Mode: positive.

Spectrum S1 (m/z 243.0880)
strong (>30%): 243.0876 [precursor]
medium (5-30%): 172.0869 [C10H10N3+] 216.0769 [C11H10N3O2+]
weak (<5%): 200.0817 [C11H10N3O+] 189.2185
ID: [M+H]+ of C12H10N4O2: lumichrome, Cc1cc2nc3[nH]c(=O)[nH]c(=O)c3nc2cc1C. tR 3.2 min.
Chance of each structure for C12H10N4O2 [M+H]+: lumichrome, Cc1cc2nc3[nH]c(=O)[nH]c(=O)c3nc2cc1C (0.94); something else (0.06)

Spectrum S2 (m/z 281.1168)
strong (>30%): 281.1170 [precursor] 107.0491 [C7H7O+] 263.1066 [C18H15O2+]
medium (5-30%): 187.0755 [C12H11O2+] 133.0648 [C9H9O+] 161.0599 [C10H9O2+] 145.0646 [C10H9O+] 239.1065 [C16H15O2+]
weak (<5%): 264.1104
ID: The ion is C18H17O3+. tR 3.3 min.

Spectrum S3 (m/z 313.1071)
strong (>30%): 295.0960 [C18H15O4+] 253.0858 [C16H13O3+] 313.1063 [precursor] 225.0911 [C15H13O2+]
medium (5-30%): 267.1008 [C17H15O3+] 249.0906 [C17H13O2+] 296.0990 239.1084 211.0749 [C14H11O2+] 195.0064
weak (<5%): 86.0601 52.9930
ID: Ion C18H17O5+, likely [M+H]+ of C18H16O5; structure open. tR 3.4 min.

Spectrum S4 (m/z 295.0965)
strong (>30%): 295.0960 [precursor] 267.1013 [C17H15O3+]
medium (5-30%): 249.0910 [C17H13O2+] 225.0914 [C15H13O2+] 221.0966 [C16H13O+] 253.0858 [C16H13O3+] 277.0855 [C18H13O3+]
weak (<5%): 268.1044 207.0800 [C15H11O+] 107.0490 [C7H7O+] 250.0944
ID: The ion is C18H15O4+. tR 3.4 min.

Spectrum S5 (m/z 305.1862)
strong (>30%): 180.1018 [C10H14NO2+] 166.0864 [C9H12NO2+]
medium (5-30%): 138.0912 [C8H12NO+] 245.1647 [C15H21N2O+] 108.0804 [C7H10N+] 181.2094 301.2147 269.9916 103.9444 95.0856 [C7H11+] 305.1839 [precursor] 195.0560 79.0593 89.0711 [C3H9N2O+]
ID: The ion is C17H25N2O3+. tR 3.4 min.

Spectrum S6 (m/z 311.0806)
strong (>30%): 156.0769 [C6H10N3O2+] 311.0804 [precursor] 156.0114 [C6H6NO2S+] 108.0444 [C6H6NO+]
medium (5-30%): 245.1031 [C12H13N4O2+] 218.0234 [C6H8N3O4S+] 68.0497 155.0685 92.0494 [C6H6N+] 236.0333
ID: Putatively Sulfadimethoxine (C12H14N4O4S, [M+H]+): COc1cc(NS(=O)(=O)c2ccc(N)cc2)nc(OC)n1. tR 3.6 min.

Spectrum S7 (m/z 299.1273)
strong (>30%): 133.0647 [C9H9O+] 107.0490 [C7H7O+]
medium (5-30%): 263.1067 [C18H15O2+] 281.1159 299.1266 [precursor] 245.0986 149.0603 [C9H9O2+] 235.1125 [C17H15O+] 134.0682 159.0808 [C11H11O+]
weak (<5%): 122.8368 121.8905 103.0806 269.7924
ID: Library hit: Enterolactone; C18H18O4; [M+H]+; O=C1OCC(Cc2cccc(O)c2)C1Cc1cccc(O)c1. A positional isomer or stereoisomer could give the same spectrum. tR 3.6 min.

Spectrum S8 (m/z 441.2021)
strong (>30%): 177.0544 [C10H9O3+ feruloyl acylium]
medium (5-30%): 265.1550 [C14H21N2O3+] 145.0283 [C9H5O2+] 165.8493 306.9772 159.1238
ID: [M+H]+ of C24H28N2O6: Diferuloyl putrescine, COc1cc(C=CC(=O)NCCCCNC(=O)C=Cc2ccc(O)c(OC)c2)ccc1O. Likely class: Cinnamic acids and derivatives. tR 3.7 min.
Chance of each structure for C24H28N2O6 [M+H]+: Diferuloyl putrescine, COc1cc(C=CC(=O)NCCCCNC(=O)C=Cc2ccc(O)c(OC)c2)ccc1O (0.93); something else (0.07)

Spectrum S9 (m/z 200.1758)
strong (>30%): 60.0561
medium (5-30%): 71.0858 [C5H11+] 57.0704 [C4H9+] 74.0968 [C4H12N+]
weak (<5%): 100.0753
ID: Ion C10H22N3O+, likely [M+H]+ of C10H21N3O; structure open. tR 3.7 min.
Chance of each structure for C10H21N3O [M+H]+: N-(diaminomethylidene)nonanamide, CCCCCCCCC(=O)N=C(N)N (in silico) (0.10); something else (0.90)

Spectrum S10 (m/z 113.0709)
strong (>30%): 96.0444 [C5H6NO+] 70.0654 [C4H8N+]
medium (5-30%): 113.0709 [precursor] 72.9374 68.0134 [C3H2NO+] 90.9477
weak (<5%): 71.9521 97.0478 68.0498
ID: The ion is C5H9N2O+. tR 3.9 min.

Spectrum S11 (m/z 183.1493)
strong (>30%): 113.0709 [C5H9N2O+]
medium (5-30%): 96.0444 [C5H6NO+] 86.0965 [C5H12N+] 183.1492 [precursor] 71.0858 [C5H11+] 155.1543 [C9H19N2+] 70.0654 [C4H8N+]
ID: The ion is C10H19N2O+. tR 3.9 min.

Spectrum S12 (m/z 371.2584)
strong (>30%): 353.2472 [C24H33O2+] 371.2581 [precursor]
medium (5-30%): 335.2362 [C24H31O+] 157.1009 [C12H13+] 95.0856 [C7H11+] 145.1014 [C11H13+] 105.0700 [C8H9+] 354.2510 317.2256 [C24H29+] 225.1642 [C17H21+] 159.1164 [C12H15+] 211.1478 [C16H19+] 213.1636 [C16H21+] 121.1012 [C9H13+]
ID: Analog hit: Muricholic acid | CC(CCC(=O)O)C1CCC2C3C(O)C(O)C4CC(O)CCC4(C)C3CCC12C | [M+H-2H2O]+ | delta -2.0157 | -H2. That gives C24H35O3+. The scaffold is a hypothesis. tR 3.9 min.

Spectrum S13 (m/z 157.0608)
strong (>30%): 97.0284 [C5H5O2+] 157.0608 [precursor]
medium (5-30%): 114.0550 [C5H8NO2+] 129.0658 [C5H9N2O2+] 86.0601 [C4H8NO+] 69.0338 [C4H5O+] 132.0655
weak (<5%): 68.9974 [C3HO2+] 98.0317 88.0757
ID: The ion is C6H9N2O3+. Possibly formed in the source. tR 3.9 min.

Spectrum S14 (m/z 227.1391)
strong (>30%): 157.0608 [C6H9N2O3+]
medium (5-30%): 97.0284 [C5H5O2+] 129.0658 [C5H9N2O2+] 114.0549 [C5H8NO2+] 86.0601 [C4H8NO+] 227.1391 [precursor]
weak (<5%): 69.0338 [C4H5O+] 132.0653
ID: Ion C11H19N2O3+, likely [M+H]+ of C11H18N2O3; structure open. tR 3.9 min.
Chance of each structure for C11H18N2O3 [M+H]+: pentobarbital, CCCC(C)C1(CC)C(=O)NC(=O)NC1=O (0.30); 5-ethyl-5-pentan-3-yl-1,3-diazinane-2,4,6-trione, CCC(CC)C1(CC)C(=O)NC(=O)NC1=O (0.07); Amobarbital, CCC1(CCC(C)C)C(=O)N=C(O)NC1=O (0.04); 5-ethyl-5-(2-methylbutan-2-yl)-1,3-diazinane-2,4,6-trione, CCC(C)(C)C1(CC)C(=O)NC(=O)NC1=O (0.03); something else (0.56)

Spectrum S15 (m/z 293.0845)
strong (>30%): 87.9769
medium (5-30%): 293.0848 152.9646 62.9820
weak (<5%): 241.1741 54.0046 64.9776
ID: Unassigned. tR 4.0 min.

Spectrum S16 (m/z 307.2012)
strong (>30%): 182.1175 [C10H16NO2+] 122.0964 [C8H12N+]
medium (5-30%): 247.1802 [C15H23N2O+] 164.1071 [C10H14NO+] 307.2019 [precursor] 126.0912 [C7H12NO+] 183.1207 83.0857 [C6H11+]
ID: Ion formula probably C17H27N2O3+. tR 4.1 min.

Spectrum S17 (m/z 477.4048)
strong (>30%): 477.4055 [precursor] 86.0966 [C5H12N+] 459.3963 [C29H51N2O2+] 441.3833 [C29H49N2O+]
medium (5-30%): 196.9728 103.1231 [C5H15N2+] 84.0811 [C5H10N+] 172.9615 154.9513 460.3945
weak (<5%): 161.1330 [C12H17+] 168.1393 [C10H18NO+]
ID: Ion C29H53N2O3+, likely [M+H]+ of C29H52N2O3; structure open. Likely class: Steroids and steroid derivatives. tR 4.2 min.
Chance of each structure for C29H52N2O3 [M+H]+: CC(CCC(=O)NCCCCCN)C1CCC2C3CC(O)C4CC(O)CCC4(C)C3CCC12C (in silico) (0.14); something else (0.86)

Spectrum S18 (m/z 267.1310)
strong (>30%): 250.1049 [C11H17NNaO4+] 267.1313 [precursor]
medium (5-30%): 83.0217 223.1420 [C10H20N2NaO2+] 163.1095 [C9H16NaO+] 251.1078
ID: Ion C11H20N2NaO4+, likely [M+Na]+ of C11H20N2O4; structure open. tR 4.2 min.
Chance of each structure for C11H20N2O4 [M+Na]+: 2-(carbamoylcarbamoyl)-2-ethyl-3-methylhexanoic acid, CCCC(C)C(CC)(C(=O)O)C(=O)NC(N)=O (0.25); something else (0.75)

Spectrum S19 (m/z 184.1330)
strong (>30%): 69.0702 [C5H9+] 86.0965 [C5H12N+]
medium (5-30%): 111.1168 [C8H15+] 71.0858 [C5H11+] 57.0703 [C4H9+] 87.0805 [C5H11O+] 114.0549 [C5H8NO2+] 55.0547 [C4H7+] 156.1383 [C9H18NO+] 72.0811 [C4H10N+] 97.0284 [C5H5O2+]
weak (<5%): 97.1012 [C7H13+] 73.0651
ID: The ion is C10H18NO2+. tR 4.2 min.

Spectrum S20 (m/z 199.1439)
strong (>30%): 139.1117 [C9H15O+] 69.0702 [C5H9+]
medium (5-30%): 111.1168 [C8H15+] 156.1383 [C9H18NO+] 55.0547 [C4H7+] 140.1150 138.1277 [C9H16N+]
weak (<5%): 87.0190
ID: The ion is C10H19N2O2+. tR 4.2 min.

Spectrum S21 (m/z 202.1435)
strong (>30%): 156.1383 [C9H18NO+] 86.0965 [C5H12N+] 69.0702 [C5H9+] 111.1168 [C8H15+]
medium (5-30%): 71.0858 [C5H11+] 157.1223 [C9H17O2+] 57.0703 [C4H9+] 139.1116 [C9H15O+] 72.0810 [C4H10N+] 87.0806 [C5H11O+] 157.1413
weak (<5%): 97.1012 [C7H13+] 184.1331 [C10H18NO2+] 202.1439 [precursor]
ID: Ion C10H20NO3+, likely [M+H]+ of C10H19NO3; structure open. tR 4.2 min.

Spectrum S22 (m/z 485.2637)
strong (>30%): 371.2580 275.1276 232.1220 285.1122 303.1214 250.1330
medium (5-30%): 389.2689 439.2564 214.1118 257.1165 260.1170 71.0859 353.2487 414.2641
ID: No annotation. tR 4.2 min.

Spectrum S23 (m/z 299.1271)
strong (>30%): 133.0647 [C9H9O+] 107.0491 [C7H7O+]
medium (5-30%): 263.1061 [C18H15O2+] 281.1171 [C18H17O3+] 299.1259 [precursor] 245.0960 [C18H13O+] 235.1114 [C17H15O+] 149.0598 [C9H9O2+]
weak (<5%): 121.0648 [C8H9O+] 161.0599 [C10H9O2+] 134.0683 145.0649 [C10H9O+] 108.0525 159.0804 [C11H11O+]
ID: [M+H]+, C18H18O4, O=C1OCC(Cc2cccc(O)c2)C1Cc1cccc(O)c1, Enterolactone [level 2]. tR 4.3 min.

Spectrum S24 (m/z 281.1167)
strong (>30%): 133.0647 [C9H9O+]
medium (5-30%): 281.1169 [precursor] 263.1065 [C18H15O2+] 149.0598 [C9H9O2+] 245.0953 [C18H13O+] 107.0490 [C7H7O+] 134.0681
weak (<5%): 105.0697
ID: The ion is C18H17O3+. tR 4.3 min.
Chance of each structure for C18H18O4 [M+H-H2O]+: Enterolactone, O=C1OCC(Cc2cccc(O)c2)C1Cc1cccc(O)c1 (0.30); something else (0.70)

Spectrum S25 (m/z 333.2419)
strong (>30%): 333.2412 [precursor]
medium (5-30%): 107.0853 [C8H11+] 149.1327 [C11H17+] 81.0700 [C6H9+] 95.0855 [C7H11+] 135.1167 [C10H15+] 161.1320 [C12H17+] 145.1008 [C11H13+] 297.2207 [C21H29O+] 315.2332 [C21H31O2+] 159.1162 [C12H15+] 143.0862 [C11H11+] 135.0799 [C9H11O+]
weak (<5%): 109.1015 [C8H13+]
ID: Ion C21H33O3+, likely [M+H]+ of C21H32O3; structure open. tR 4.3 min.
Chance of each structure: Tetrahydrodeoxycortisol, CC12CCC(O)CC1CCC1C2CCC2(C)C1CCC2(O)C(=O)CO as [M+H-H2O]+ (0.11); CC12CC(=O)C3C(CCC4CCCCC43C)C1CCC2C(=O)CO as [M+H]+ (0.08); CC12CCCC1C1CCC3CC(CC(=O)O)CC(=O)C3(C)C1CC2 as [M+H]+ (0.08); Alfaxalone, CC(=O)C1CCC2C3CCC4CC(O)CCC4(C)C3C(=O)CC12C as [M+H]+ (0.05); something else (0.68)

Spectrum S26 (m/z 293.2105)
strong (>30%): 293.2108 [precursor] 81.0700 [C6H9+] 95.0856 [C7H11+] 109.1008 [C8H13+] 67.0546 [C5H7+]
medium (5-30%): 93.0698 [C7H9+] 121.1014 [C9H13+] 275.2004 [C18H27O2+] 79.0544 [C6H7+] 107.0855 [C8H11+] 133.1008 [C10H13+] 131.0856 [C10H11+] 55.0546 [C4H7+] 135.1167 [C10H15+]
ID: The ion is C18H29O3+. Likely class: Fatty Acyls. tR 4.3 min.

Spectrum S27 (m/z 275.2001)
strong (>30%): 275.2006 [precursor]
medium (5-30%): 119.0859 [C9H11+] 121.1015 [C9H13+] 91.0545 [C7H7+] 133.1014 [C10H13+] 147.1172 [C11H15+] 145.1016 [C11H13+] 67.0547 [C5H7+] 81.0700 [C6H9+] 107.0857 [C8H11+] 79.0546 [C6H7+] 135.0809 [C9H11O+] 93.0703 [C7H9+] 173.1321 [C13H17+]
ID: The ion is C18H27O2+. Co-elutes with S26, which gives this ion as a fragment: possibly formed in the source. tR 4.3 min.

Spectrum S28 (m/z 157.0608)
strong (>30%): 97.0284 [C5H5O2+] 157.0608 [precursor]
medium (5-30%): 114.0550 [C5H8NO2+] 129.0658 [C5H9N2O2+] 86.0601 [C4H8NO+] 69.0338 [C4H5O+] 69.0702 [C5H9+] 132.0655
weak (<5%): 68.9974 [C3HO2+] 98.0317 115.9639
ID: The ion is C6H9N2O3+. Possibly formed in the source. tR 4.3 min.

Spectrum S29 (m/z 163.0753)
strong (>30%): 105.0335 [C7H5O+]
medium (5-30%): 163.0756 [precursor] 140.0297 139.9823 113.9636 116.9659
weak (<5%): 100.0245
ID: The ion is C10H11O2+. tR 4.3 min.
Chance of each structure: 3-hydroxypropyl benzoate, O=C(OCCCO)c1ccccc1 as [M+H-H2O]+ (0.05); Benzoylacetone, CC(=O)CC(=O)c1ccccc1 as [M+H]+ (0.05); Allyl benzoate, C=CCOC(=O)c1ccccc1 as [M+H]+ (0.04); something else (0.86)

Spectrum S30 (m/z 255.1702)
strong (>30%): 157.0608 [C6H9N2O3+]
medium (5-30%): 227.1389 [C11H19N2O3+] 185.0920 [C8H13N2O3+] 129.0656 [C5H9N2O2+] 255.1705 [precursor] 97.0284 [C5H5O2+] 114.0549 [C5H8NO2+]
weak (<5%): 86.0602
ID: Ion C13H23N2O3+, likely [M+H]+ of C13H22N2O3; structure open. Likely class: Diazines. tR 4.4 min.
Chance of each structure for C13H22N2O3 [M+H]+: 1,5-diethyl-5-pentan-2-yl-1,3-diazinane-2,4,6-trione, CCCC(C)C1(CC)C(=O)NC(=O)N(CC)C1=O (0.13); 5,5-diethyl-1-pentan-3-yl-1,3-diazinane-2,4,6-trione, CCC(CC)N1C(=O)NC(=O)C(CC)(CC)C1=O (0.04); something else (0.83)

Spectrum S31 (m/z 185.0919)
strong (>30%): 157.0607 [C6H9N2O3+] 84.9597
medium (5-30%): 185.0923 [precursor] 97.0285 [C5H5O2+] 129.0659 [C5H9N2O2+] 114.0548 [C5H8NO2+] 86.0602 [C4H8NO+]
weak (<5%): 69.0341
ID: Ion C8H13N2O3+, likely [M+H]+ of C8H12N2O3; structure open. tR 4.4 min.
Chance of each structure for C8H12N2O3 [M+H]+: barbital, CCC1(CC)C(=O)NC(=O)NC1=O (0.39); 1,5-diethyl-1,3-diazinane-2,4,6-trione, CCC1C(=O)NC(=O)N(CC)C1=O (0.04); 6-ethoxy-5,5-dimethylpyrimidine-2,4-dione, CCOC1=NC(=O)NC(=O)C1(C)C (0.03); something else (0.54)

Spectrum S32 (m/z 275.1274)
strong (>30%): 275.1266 [precursor]
medium (5-30%): 151.0757 [C9H11O2+] 133.0645 [C9H9O+]
weak (<5%): 179.0703 [C10H11O3+] 162.0673 [C10H10O2+•] 239.8714
ID: The ion is C16H19O4+. tR 4.4 min.

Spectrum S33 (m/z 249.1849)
strong (>30%): 249.1847 [precursor] 121.1011 [C9H13+] 135.1167 [C10H15+]
medium (5-30%): 93.0699 [C7H9+] 123.0441 [C7H7O2+] 107.0857 [C8H11+] 67.0545 [C5H7+] 95.0856 [C7H11+] 79.0544 [C6H7+] 133.1007 [C10H13+] 149.0600 [C9H9O2+] 81.0701 [C6H9+] 137.0961 [C9H13O+] 149.0963 [C10H13O+]
ID: The ion is C16H25O2+. tR 4.4 min.

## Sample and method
Organism or sample type: Rattus
Instrument: Q Exactive
Study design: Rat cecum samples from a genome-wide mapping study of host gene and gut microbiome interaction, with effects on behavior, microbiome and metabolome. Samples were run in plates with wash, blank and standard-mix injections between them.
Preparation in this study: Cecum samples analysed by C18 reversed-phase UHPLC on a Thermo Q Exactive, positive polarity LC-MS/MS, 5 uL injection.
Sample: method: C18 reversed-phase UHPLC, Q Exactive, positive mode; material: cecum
Title: SEED - Rat Cecum
MassIVE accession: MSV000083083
